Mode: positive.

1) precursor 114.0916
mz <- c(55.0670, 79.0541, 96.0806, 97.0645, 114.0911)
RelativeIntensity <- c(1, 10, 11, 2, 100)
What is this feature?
Ion C6H12NO+, likely [M+H]+ of C6H11NO; structure open. Confidence 0.93. Eluted at 4.6 min.
Assigned peaks: 114.0911 = C6H12NO+ precursor; 97.0645 = C6H9O+; 96.0806 = C6H10N+; 79.0541 = C6H7+
Possible structures for C6H11NO [M+H]+ (probability): Caprolactam, OC1=NCCCCC1 (0.48); Cyclohexanone oxime, ON=C1CCCCC1 (0.12); 6-aminobicyclo[2.1.1]hexan-5-ol, NC1C2CCC1C2O (0.11); other (0.29)

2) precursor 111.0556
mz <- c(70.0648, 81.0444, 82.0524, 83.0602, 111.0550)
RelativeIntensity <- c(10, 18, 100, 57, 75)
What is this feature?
Ion C5H7N2O+, likely [M+H]+ of C5H6N2O; structure open. Class: Azoles. Confidence 0.99. Eluted at 4.5 min.
Assigned peaks: 111.0550 = C5H7N2O+ precursor; 83.0602 = C4H7N2+; 81.0444 = C4H5N2+
Possible structures for C5H6N2O [M+H]+ (probability): Imidazole-4-acetaldehyde, O=CCc1c[nH]cn1 (0.54); other (0.46)

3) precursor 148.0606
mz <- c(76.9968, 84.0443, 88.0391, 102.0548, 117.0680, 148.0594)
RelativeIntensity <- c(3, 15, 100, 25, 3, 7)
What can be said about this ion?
Ion C5H10NO4+, likely [M+H]+ of C5H9NO4; structure open. Class: Carboxylic acids and derivatives. Confidence 0.97. Eluted at 4.6 min.
Assigned peaks: 148.0594 = C5H10NO4+ precursor; 102.0548 = C4H8NO2+; 88.0391 = C3H6NO2+; 84.0443 = C4H6NO+
Possible structures for C5H9NO4 [M+H]+ (probability): glutamic acid, NC(CCC(=O)O)C(=O)O (0.50); CC(N)(CC(=O)O)C(=O)O (0.08); 3-Aminopentanedioic acid, NC(CC(=O)O)CC(=O)O (0.07); N-methyl-d-aspartic acid, CNC(CC(=O)O)C(=O)O (0.03); other (0.32)

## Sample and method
Instrument: Thermo Fusion
Run type: standard
Material: metabolite standards
Method: positive ion mode
Study: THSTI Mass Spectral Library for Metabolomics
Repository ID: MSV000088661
